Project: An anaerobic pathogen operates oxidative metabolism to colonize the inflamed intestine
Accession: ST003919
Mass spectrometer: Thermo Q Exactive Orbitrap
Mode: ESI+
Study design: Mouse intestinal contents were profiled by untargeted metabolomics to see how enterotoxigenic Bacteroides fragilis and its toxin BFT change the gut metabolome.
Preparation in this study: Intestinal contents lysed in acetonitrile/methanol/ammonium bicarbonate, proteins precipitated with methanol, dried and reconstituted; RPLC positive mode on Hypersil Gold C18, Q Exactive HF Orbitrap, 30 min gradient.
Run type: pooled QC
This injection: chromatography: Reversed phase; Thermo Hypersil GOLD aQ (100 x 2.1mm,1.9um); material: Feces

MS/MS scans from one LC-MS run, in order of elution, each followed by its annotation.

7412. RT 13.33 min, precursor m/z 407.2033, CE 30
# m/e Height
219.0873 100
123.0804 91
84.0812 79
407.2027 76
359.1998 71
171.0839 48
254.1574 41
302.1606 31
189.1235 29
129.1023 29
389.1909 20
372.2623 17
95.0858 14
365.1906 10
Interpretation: Ion C18H35N2O4S2+, likely [M+H]+ of C18H34N2O4S2; structure open. Likely class: Carboxylic acids and derivatives. Confidence 0.92.
Annotated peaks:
  84.0812: C5H10N+
  95.0858: C7H11+
  123.0804: C8H11O+
  129.1023: C6H13N2O+
  171.0839: C9H15OS+
  189.1235: C8H17N2O3+
  219.0873: C10H19OS2+
  254.1574: C14H24NOS+
  302.1606: C15H28NOS2+
  359.1998: C17H31N2O4S+ loss of CH4S
  407.2027: C18H35N2O4S2+ precursor
Possible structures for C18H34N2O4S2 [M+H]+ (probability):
  CSCCC(CCCCC(=O)NCCCCC(NC(C)=O)C(=O)O)SC (in silico) (0.12)
  not listed (0.88)

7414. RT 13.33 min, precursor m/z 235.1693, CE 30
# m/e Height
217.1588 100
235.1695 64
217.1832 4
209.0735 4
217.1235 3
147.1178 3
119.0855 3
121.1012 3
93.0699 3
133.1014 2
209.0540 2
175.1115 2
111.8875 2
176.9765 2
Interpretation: Ion C15H23O2+, likely [M+H]+ of C15H22O2; structure open. Confidence 0.95.
Annotated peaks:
  217.1588: C15H21O+ loss of H2O
  235.1695: C15H23O2+ precursor
Possible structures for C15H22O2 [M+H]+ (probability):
  3,5-Di-tert-butylbenzoic acid, CC(C)(C)c1cc(C(=O)O)cc(C(C)(C)C)c1 (0.08)
  3,5-Di-tert-butylsalicylaldehyde, CC(C)(C)c1cc(C=O)c(O)c(C(C)(C)C)c1 (0.03)
  not listed (0.89)

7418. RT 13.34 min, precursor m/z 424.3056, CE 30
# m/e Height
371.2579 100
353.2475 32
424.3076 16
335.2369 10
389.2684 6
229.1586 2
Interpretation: The ion is C24H42NO5+. Likely class: Steroids and steroid derivatives. Confidence 1.00.
Annotated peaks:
  335.2369: C24H31O+ loss of H11NO4
  353.2475: C24H33O2+ loss of H9NO3
  371.2579: C24H35O3+ loss of 2 H2O + NH3
  389.2684: C24H37O4+ loss of H2O + NH3
  424.3076: C24H42NO5+ precursor

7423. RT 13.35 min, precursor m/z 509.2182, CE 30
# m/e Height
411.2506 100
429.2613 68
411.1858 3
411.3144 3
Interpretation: Ion C24H38NaO8S+, likely [M+Na]+ of C24H38O8S; structure open. Likely class: Steroids and steroid derivatives. Confidence 0.98.
Annotated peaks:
  411.2506: C24H36NaO4+ loss of H2O4S
  429.2613: C24H38NaO5+ loss of SO3

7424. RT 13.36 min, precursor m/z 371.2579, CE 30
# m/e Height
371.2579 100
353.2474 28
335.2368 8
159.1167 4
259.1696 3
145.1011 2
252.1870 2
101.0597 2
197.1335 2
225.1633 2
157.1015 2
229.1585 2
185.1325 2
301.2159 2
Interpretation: The ion is C24H35O3+. Likely class: Steroids and steroid derivatives. Confidence 1.00.
Annotated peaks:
  101.0597: C5H9O2+
  145.1011: C11H13+
  157.1015: C12H13+
  159.1167: C12H15+
  185.1325: C14H17+
  197.1335: C15H17+
  225.1633: C17H21+
  229.1585: C16H21O+
  259.1696: C17H23O2+
  301.2159: C20H29O2+ loss of C4H6O
  335.2368: C24H31O+ loss of 2 H2O
  353.2474: C24H33O2+ loss of H2O
  371.2579: C24H35O3+ precursor

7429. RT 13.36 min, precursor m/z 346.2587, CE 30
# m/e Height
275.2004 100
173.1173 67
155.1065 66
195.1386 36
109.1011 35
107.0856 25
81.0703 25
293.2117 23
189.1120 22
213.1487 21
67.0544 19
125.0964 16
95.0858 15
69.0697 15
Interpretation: Ion C18H36NO5+, likely [M+NH4]+ of C18H32O5; structure open. Likely class: Fatty Acyls. Confidence 0.98.
Annotated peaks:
  67.0544: C5H7+
  69.0697: C5H9+
  81.0703: C6H9+
  95.0858: C7H11+
  107.0856: C8H11+
  109.1011: C8H13+
  125.0964: C8H13O+
  155.1065: C9H15O2+
  173.1173: C9H17O3+
  189.1120: C9H17O4+
  213.1487: C12H21O3+
  275.2004: C18H27O2+ loss of H9NO3
  293.2117: C18H29O3+ loss of 2 H2O + NH3

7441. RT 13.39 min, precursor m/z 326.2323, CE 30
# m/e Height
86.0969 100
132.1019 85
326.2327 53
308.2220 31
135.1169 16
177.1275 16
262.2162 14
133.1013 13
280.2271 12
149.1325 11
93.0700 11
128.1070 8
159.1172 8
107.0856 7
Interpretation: The ion is C18H32NO4+. Likely class: Carboxylic acids and derivatives. Confidence 1.00.
Annotated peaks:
  86.0969: C5H12N+
  93.0700: C7H9+
  107.0856: C8H11+
  128.1070: C7H14NO+
  132.1019: C6H14NO2+
  133.1013: C10H13+
  135.1169: C10H15+
  149.1325: C11H17+
  159.1172: C12H15+
  177.1275: C12H17O+
  262.2162: C17H28NO+ loss of CH2O2 + H2O
  280.2271: C17H30NO2+ loss of CH2O2
  308.2220: C18H30NO3+ loss of H2O
  326.2327: C18H32NO4+ precursor

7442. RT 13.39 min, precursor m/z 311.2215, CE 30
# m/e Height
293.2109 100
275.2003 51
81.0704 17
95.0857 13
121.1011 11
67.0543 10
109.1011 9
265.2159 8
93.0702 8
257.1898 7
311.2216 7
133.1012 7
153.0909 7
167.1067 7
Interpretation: The ion is C18H31O4+. Confidence 1.00.
Annotated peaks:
  67.0543: C5H7+
  81.0704: C6H9+
  93.0702: C7H9+
  95.0857: C7H11+
  109.1011: C8H13+
  121.1011: C9H13+
  133.1012: C10H13+
  153.0909: C9H13O2+
  167.1067: C10H15O2+
  257.1898: C18H25O+ loss of 3 H2O
  265.2159: C17H29O2+ loss of CH2O2
  275.2003: C18H27O2+ loss of 2 H2O
  293.2109: C18H29O3+ loss of H2O
  311.2216: C18H31O4+ precursor

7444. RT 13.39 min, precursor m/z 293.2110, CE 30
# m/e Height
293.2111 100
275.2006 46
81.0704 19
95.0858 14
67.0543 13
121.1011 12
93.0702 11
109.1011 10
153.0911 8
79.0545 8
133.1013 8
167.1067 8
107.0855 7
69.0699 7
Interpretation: The ion is C18H29O3+. Likely class: Fatty Acyls. Confidence 1.00.
Annotated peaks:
  67.0543: C5H7+
  69.0699: C5H9+
  79.0545: C6H7+
  81.0704: C6H9+
  93.0702: C7H9+
  95.0858: C7H11+
  107.0855: C8H11+
  109.1011: C8H13+
  121.1011: C9H13+
  133.1013: C10H13+
  153.0911: C9H13O2+
  167.1067: C10H15O2+
  275.2006: C18H27O2+ loss of H2O
  293.2111: C18H29O3+ precursor

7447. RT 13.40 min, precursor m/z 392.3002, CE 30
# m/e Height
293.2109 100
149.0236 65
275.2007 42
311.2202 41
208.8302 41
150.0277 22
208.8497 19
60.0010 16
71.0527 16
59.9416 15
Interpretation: No confident match or formula.

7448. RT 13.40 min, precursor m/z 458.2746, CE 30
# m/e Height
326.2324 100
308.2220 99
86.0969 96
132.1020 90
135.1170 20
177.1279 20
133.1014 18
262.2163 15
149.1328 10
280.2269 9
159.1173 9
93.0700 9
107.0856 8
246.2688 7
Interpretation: The ion is C23H40NO8+. Likely class: Carboxylic acids and derivatives. Confidence 0.98.
Annotated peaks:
  86.0969: C5H12N+
  93.0700: C7H9+
  107.0856: C8H11+
  132.1020: C6H14NO2+
  133.1014: C10H13+
  135.1170: C10H15+
  149.1328: C11H17+
  159.1173: C12H15+
  177.1279: C12H17O+
  262.2163: C17H28NO+
  280.2269: C17H30NO2+
  308.2220: C18H30NO3+
  326.2324: C18H32NO4+

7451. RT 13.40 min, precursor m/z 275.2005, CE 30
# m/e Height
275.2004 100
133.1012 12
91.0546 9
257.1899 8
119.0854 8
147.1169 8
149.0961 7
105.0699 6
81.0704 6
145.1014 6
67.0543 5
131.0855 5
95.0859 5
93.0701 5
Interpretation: The ion is C18H27O2+. Likely class: Fatty Acyls. Confidence 1.00.
Annotated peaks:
  67.0543: C5H7+
  81.0704: C6H9+
  91.0546: C7H7+
  93.0701: C7H9+
  95.0859: C7H11+
  105.0699: C8H9+
  119.0854: C9H11+
  131.0855: C10H11+
  133.1012: C10H13+
  145.1014: C11H13+
  147.1169: C11H15+
  149.0961: C10H13O+
  257.1899: C18H25O+ loss of H2O
  275.2004: C18H27O2+ precursor

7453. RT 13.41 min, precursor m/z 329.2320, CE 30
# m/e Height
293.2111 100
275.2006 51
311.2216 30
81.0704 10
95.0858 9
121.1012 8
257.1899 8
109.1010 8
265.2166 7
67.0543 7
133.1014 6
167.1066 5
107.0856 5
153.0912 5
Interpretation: The ion is C18H33O5+. Likely class: Fatty Acyls. Confidence 1.00.
Annotated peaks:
  67.0543: C5H7+
  81.0704: C6H9+
  95.0858: C7H11+
  107.0856: C8H11+
  109.1010: C8H13+
  121.1012: C9H13+
  133.1014: C10H13+
  153.0912: C9H13O2+
  167.1066: C10H15O2+
  257.1899: C18H25O+ loss of H8O4
  265.2166: C17H29O2+ loss of CH2O2 + H2O
  275.2006: C18H27O2+ loss of 3 H2O
  293.2111: C18H29O3+ loss of 2 H2O
  311.2216: C18H31O4+ loss of H2O

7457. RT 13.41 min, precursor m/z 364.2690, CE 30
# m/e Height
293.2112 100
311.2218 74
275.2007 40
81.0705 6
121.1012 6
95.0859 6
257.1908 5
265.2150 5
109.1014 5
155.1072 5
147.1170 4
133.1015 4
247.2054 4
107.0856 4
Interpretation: Ion C18H38NO6+, likely [M+NH4]+ of C18H34O6; structure open. Likely class: Fatty Acyls. Confidence 0.97.
Annotated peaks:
  81.0705: C6H9+
  95.0859: C7H11+
  109.1014: C8H13+
  121.1012: C9H13+
  133.1015: C10H13+
  147.1170: C11H15+
  155.1072: C9H15O2+
  247.2054: C17H27O+
  275.2007: C18H27O2+ loss of H11NO4
  293.2112: C18H29O3+ loss of H9NO3
  311.2218: C18H31O4+ loss of 2 H2O + NH3
Possible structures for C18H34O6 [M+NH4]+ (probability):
  Phloionic acid, O=C(O)CCCCCCCC(O)C(O)CCCCCCCC(=O)O (0.46)
  not listed (0.54)

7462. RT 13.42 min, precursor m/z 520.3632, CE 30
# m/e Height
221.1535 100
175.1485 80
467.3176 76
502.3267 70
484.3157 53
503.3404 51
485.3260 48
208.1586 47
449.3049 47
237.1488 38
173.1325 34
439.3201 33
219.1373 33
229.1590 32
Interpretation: Ion C30H50NO6+, likely [M+NH4]+ of C30H46O6; structure open. Confidence 0.97.
Annotated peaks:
  173.1325: C13H17+
  175.1485: C13H19+
  219.1373: C14H19O2+
  221.1535: C14H21O2+
  229.1590: C16H21O+
  237.1488: C14H21O3+
  439.3201: C29H43O3+ loss of CH7NO3
  449.3049: C30H41O3+ loss of H9NO3
  485.3260: C30H45O5+ loss of H2O + NH3

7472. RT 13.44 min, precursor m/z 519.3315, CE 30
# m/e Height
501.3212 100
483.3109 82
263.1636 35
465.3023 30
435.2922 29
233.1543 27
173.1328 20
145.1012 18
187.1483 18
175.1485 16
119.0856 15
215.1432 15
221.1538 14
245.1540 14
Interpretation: Ion C30H47O7+, likely [M+H]+ of C30H46O7; structure open. Confidence 0.77.
Annotated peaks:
  119.0856: C9H11+
  145.1012: C11H13+
  173.1328: C13H17+
  175.1485: C13H19+
  187.1483: C14H19+
  215.1432: C15H19O+
  221.1538: C14H21O2+
  233.1543: C15H21O2+
  245.1540: C16H21O2+
  263.1636: C16H23O3+
  483.3109: C30H43O5+ loss of 2 H2O
  501.3212: C30H45O6+ loss of H2O

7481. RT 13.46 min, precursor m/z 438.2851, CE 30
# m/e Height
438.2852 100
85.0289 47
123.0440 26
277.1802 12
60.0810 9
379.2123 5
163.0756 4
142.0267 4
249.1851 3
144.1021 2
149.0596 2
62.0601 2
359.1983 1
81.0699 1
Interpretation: [M+H]+ of CAR 17:4;O2, C24H39NO6 (rule-based lipid annotation).
Annotated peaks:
  60.0810: C3H10N+
  85.0289: C4H5O2+
  123.0440: C7H7O2+
  144.1021: C7H14NO2+
  149.0596: C9H9O2+
  163.0756: C10H11O2+
  249.1851: C16H25O2+
  277.1802: C17H25O3+
  379.2123: C21H31O6+ loss of C3H9N
  438.2852: C24H40NO6+ precursor

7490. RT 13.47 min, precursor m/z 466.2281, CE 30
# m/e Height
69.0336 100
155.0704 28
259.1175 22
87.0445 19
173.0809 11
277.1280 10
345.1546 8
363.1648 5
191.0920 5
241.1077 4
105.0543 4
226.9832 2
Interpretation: The ion is C20H36NO11+. Likely class: Carboxylic acids and derivatives. Confidence 1.00.
Annotated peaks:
  69.0336: C4H5O+
  87.0445: C4H7O2+
  155.0704: C8H11O3+
  173.0809: C8H13O4+
  191.0920: C8H15O5+
  241.1077: C12H17O5+
  259.1175: C12H19O6+
  277.1280: C12H21O7+
  345.1546: C16H25O8+
  363.1648: C16H27O9+

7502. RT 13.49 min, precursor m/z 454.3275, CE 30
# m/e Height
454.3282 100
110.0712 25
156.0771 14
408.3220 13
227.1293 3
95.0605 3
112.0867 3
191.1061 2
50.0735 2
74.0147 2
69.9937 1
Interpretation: Ion C24H44N3O5+, likely [M+H]+ of C24H43N3O5; structure open. Confidence 0.71.
Annotated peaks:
  95.0605: C5H7N2+
  110.0712: C5H8N3+
  112.0867: C5H10N3+
  156.0771: C6H10N3O2+
  191.1061: C12H15O2+
  408.3220: C23H42N3O3+ loss of CH2O2
  454.3282: C24H44N3O5+ precursor

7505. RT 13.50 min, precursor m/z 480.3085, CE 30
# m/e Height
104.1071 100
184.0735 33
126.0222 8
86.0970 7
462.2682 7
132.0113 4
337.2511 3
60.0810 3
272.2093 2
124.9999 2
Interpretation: Fragments are those of a lysophosphatidylcholine. Mass fits LPC 15:1, C23H46NO7P, as [M+H]+.
Annotated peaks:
  86.0970: C5H12N+
  104.1071: C5H14NO+
  184.0735: C5H15NO4P+

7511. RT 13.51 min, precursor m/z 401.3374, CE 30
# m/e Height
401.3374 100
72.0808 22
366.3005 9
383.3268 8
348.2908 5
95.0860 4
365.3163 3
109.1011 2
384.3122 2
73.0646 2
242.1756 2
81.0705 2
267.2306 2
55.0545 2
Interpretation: Ion C22H45N2O4+, likely [M+H]+ of C22H44N2O4; structure open. Confidence 0.97.
Annotated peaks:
  55.0545: C4H7+
  72.0808: C4H10N+
  73.0646: C4H9O+
  81.0705: C6H9+
  95.0860: C7H11+
  109.1011: C8H13+
  242.1756: C13H24NO3+
  348.2908: C22H38NO2+ loss of 2 H2O + NH3
  365.3163: C22H41N2O2+ loss of 2 H2O
  366.3005: C22H40NO3+ loss of H2O + NH3
  383.3268: C22H43N2O3+ loss of H2O
  384.3122: C22H42NO4+ loss of NH3
  401.3374: C22H45N2O4+ precursor

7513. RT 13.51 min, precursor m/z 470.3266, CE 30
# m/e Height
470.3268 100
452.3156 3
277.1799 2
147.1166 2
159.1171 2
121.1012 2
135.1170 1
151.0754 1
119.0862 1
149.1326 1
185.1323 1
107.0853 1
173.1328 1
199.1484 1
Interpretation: The ion is C29H44NO4+. Confidence 0.99.
Annotated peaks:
  107.0853: C8H11+
  119.0862: C9H11+
  121.1012: C9H13+
  135.1170: C10H15+
  147.1166: C11H15+
  149.1326: C11H17+
  151.0754: C9H11O2+
  159.1171: C12H15+
  173.1328: C13H17+
  185.1323: C14H17+
  199.1484: C15H19+
  277.1799: C17H25O3+
  452.3156: C29H42NO3+ loss of H2O
  470.3268: C29H44NO4+ precursor

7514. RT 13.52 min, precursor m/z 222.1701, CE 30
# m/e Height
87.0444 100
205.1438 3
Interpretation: The ion is C10H24NO4+. Confidence 0.98.
Annotated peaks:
  87.0444: C4H7O2+

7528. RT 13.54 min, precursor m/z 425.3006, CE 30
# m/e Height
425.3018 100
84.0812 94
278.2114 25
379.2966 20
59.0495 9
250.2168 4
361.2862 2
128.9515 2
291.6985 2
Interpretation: The ion is C23H41N2O5+. Confidence 0.99.
Annotated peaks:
  59.0495: C3H7O+
  84.0812: C5H10N+
  278.2114: C17H28NO2+
  379.2966: C22H39N2O3+ loss of CH2O2
  425.3018: C23H41N2O5+ precursor

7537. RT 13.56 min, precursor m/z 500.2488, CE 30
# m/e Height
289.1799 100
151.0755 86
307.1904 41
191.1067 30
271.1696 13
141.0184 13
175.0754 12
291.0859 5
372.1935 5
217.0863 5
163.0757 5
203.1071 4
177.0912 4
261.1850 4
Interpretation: Ion C24H38NO10+, likely [M+NH4]+ of C24H34O10; structure open. Confidence 0.98.
Annotated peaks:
  141.0184: C6H5O4+
  151.0755: C9H11O2+
  163.0757: C10H11O2+
  175.0754: C11H11O2+
  177.0912: C11H13O2+
  191.1067: C12H15O2+
  203.1071: C13H15O2+
  217.0863: C13H13O3+
  271.1696: C18H23O2+
  289.1799: C18H25O3+
  307.1904: C18H27O4+

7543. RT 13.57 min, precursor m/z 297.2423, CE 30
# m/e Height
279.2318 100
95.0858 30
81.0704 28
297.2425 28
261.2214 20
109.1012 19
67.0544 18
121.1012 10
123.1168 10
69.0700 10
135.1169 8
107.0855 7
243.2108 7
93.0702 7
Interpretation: The ion is C18H33O3+. Confidence 1.00.
Annotated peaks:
  67.0544: C5H7+
  69.0700: C5H9+
  81.0704: C6H9+
  93.0702: C7H9+
  95.0858: C7H11+
  107.0855: C8H11+
  109.1012: C8H13+
  121.1012: C9H13+
  123.1168: C9H15+
  135.1169: C10H15+
  243.2108: C18H27+ loss of 3 H2O
  261.2214: C18H29O+ loss of 2 H2O
  279.2318: C18H31O2+ loss of H2O
  297.2425: C18H33O3+ precursor

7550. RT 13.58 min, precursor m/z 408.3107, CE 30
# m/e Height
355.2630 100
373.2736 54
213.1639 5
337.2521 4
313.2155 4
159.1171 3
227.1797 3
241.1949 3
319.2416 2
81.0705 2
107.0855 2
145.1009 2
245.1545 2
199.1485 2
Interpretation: The ion is C24H42NO4+. Likely class: Steroids and steroid derivatives. Confidence 1.00.
Annotated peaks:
  213.1639: C16H21+
  355.2630: C24H35O2+ loss of 2 H2O + NH3
  373.2736: C24H37O3+ loss of H2O + NH3

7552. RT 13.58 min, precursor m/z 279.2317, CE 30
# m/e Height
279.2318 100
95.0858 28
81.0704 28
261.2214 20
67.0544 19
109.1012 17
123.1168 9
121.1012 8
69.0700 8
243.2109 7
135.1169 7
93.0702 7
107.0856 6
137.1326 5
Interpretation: The ion is C18H31O2+. Likely class: Fatty Acyls. May be an in-source fragment. Confidence 1.00.
Annotated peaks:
  67.0544: C5H7+
  69.0700: C5H9+
  81.0704: C6H9+
  93.0702: C7H9+
  95.0858: C7H11+
  107.0856: C8H11+
  109.1012: C8H13+
  121.1012: C9H13+
  123.1168: C9H15+
  135.1169: C10H15+
  137.1326: C10H17+
  243.2109: C18H27+ loss of 2 H2O
  261.2214: C18H29O+ loss of H2O
  279.2318: C18H31O2+ precursor

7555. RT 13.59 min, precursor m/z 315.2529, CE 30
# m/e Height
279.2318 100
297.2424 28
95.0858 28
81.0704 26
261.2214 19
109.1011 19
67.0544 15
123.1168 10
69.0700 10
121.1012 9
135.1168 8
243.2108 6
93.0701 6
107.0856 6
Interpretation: The ion is C18H35O4+. Confidence 1.00.
Annotated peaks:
  67.0544: C5H7+
  69.0700: C5H9+
  81.0704: C6H9+
  93.0701: C7H9+
  95.0858: C7H11+
  107.0856: C8H11+
  109.1011: C8H13+
  121.1012: C9H13+
  123.1168: C9H15+
  135.1168: C10H15+
  243.2108: C18H27+ loss of H8O4
  261.2214: C18H29O+ loss of 3 H2O
  279.2318: C18H31O2+ loss of 2 H2O
  297.2424: C18H33O3+ loss of H2O

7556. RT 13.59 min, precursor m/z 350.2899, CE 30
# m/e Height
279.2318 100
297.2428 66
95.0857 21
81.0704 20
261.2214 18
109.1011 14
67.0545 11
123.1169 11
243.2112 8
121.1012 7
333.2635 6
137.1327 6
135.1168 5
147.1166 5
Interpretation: Ion C18H40NO5+, likely [M+NH4]+ of C18H36O5; structure open. Likely class: Fatty Acyls. Confidence 0.93.
Annotated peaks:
  67.0545: C5H7+
  81.0704: C6H9+
  95.0857: C7H11+
  109.1011: C8H13+
  121.1012: C9H13+
  123.1169: C9H15+
  135.1168: C10H15+
  137.1327: C10H17+
  147.1166: C11H15+
  261.2214: C18H29O+ loss of H11NO4
  279.2318: C18H31O2+ loss of H9NO3
  297.2428: C18H33O3+ loss of 2 H2O + NH3
  333.2635: C18H37O5+ loss of NH3
Possible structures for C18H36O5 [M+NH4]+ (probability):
  Isophloionolic acid, O=C(O)CCCCCCCC(O)C(O)CCCCCCCCO (0.19)
  not listed (0.81)

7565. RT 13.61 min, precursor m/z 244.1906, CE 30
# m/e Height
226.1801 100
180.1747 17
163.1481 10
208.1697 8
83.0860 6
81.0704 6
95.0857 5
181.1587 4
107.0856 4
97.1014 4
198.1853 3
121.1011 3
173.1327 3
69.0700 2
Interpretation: The ion is C13H26NO3+. Likely class: Fatty Acyls. Confidence 1.00.
Annotated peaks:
  81.0704: C6H9+
  83.0860: C6H11+
  95.0857: C7H11+
  163.1481: C12H19+ loss of CH7NO3
  180.1747: C12H22N+ loss of CH2O2 + H2O
  181.1587: C12H21O+ loss of CH5NO2
  208.1697: C13H22NO+ loss of 2 H2O
  226.1801: C13H24NO2+ loss of H2O

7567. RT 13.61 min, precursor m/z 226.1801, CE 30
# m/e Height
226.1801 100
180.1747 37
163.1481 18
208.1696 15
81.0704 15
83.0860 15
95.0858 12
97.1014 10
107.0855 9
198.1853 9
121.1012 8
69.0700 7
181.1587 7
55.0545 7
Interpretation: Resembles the [M+H-H2O]+ spectrum of FA 13:1;O2 (m/z 227.1642); the precursor differs by +HN -O. Ion formula C13H24NO2+. Reads as O replaced by NH (such as acid to amide). The link is tentative. Co-elutes with 7565, which gives this ion as a fragment: possibly formed in the source.
Annotated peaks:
  55.0545: C4H7+
  69.0700: C5H9+
  81.0704: C6H9+
  83.0860: C6H11+
  95.0858: C7H11+
  97.1014: C7H13+
  107.0855: C8H11+
  121.1012: C9H13+
  163.1481: C12H19+ loss of CH5NO2
  180.1747: C12H22N+ loss of CH2O2
  181.1587: C12H21O+ loss of CH3NO
  226.1801: C13H24NO2+ precursor

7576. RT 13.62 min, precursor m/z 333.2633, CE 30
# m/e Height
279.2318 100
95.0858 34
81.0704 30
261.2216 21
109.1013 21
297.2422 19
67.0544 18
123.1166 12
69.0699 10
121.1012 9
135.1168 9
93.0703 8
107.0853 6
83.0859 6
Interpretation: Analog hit: 13,14-dihydro Prostaglandin F1-alpha | CCCCCC(O)CCC1C(O)CC(O)C1CCCCCCC(=O)O | [M+H]+ | delta -26.0157 | -C2H2. So [M+H]+ of C18H36O5. Probably C2H2 fewer; the site is not known. The scaffold is a hypothesis.
Annotated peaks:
  67.0544: C5H7+
  69.0699: C5H9+
  81.0704: C6H9+
  83.0859: C6H11+
  93.0703: C7H9+
  95.0858: C7H11+
  107.0853: C8H11+
  109.1013: C8H13+
  121.1012: C9H13+
  123.1166: C9H15+
  135.1168: C10H15+
  261.2216: C18H29O+ loss of H8O4
  279.2318: C18H31O2+ loss of 3 H2O
  297.2422: C18H33O3+ loss of 2 H2O
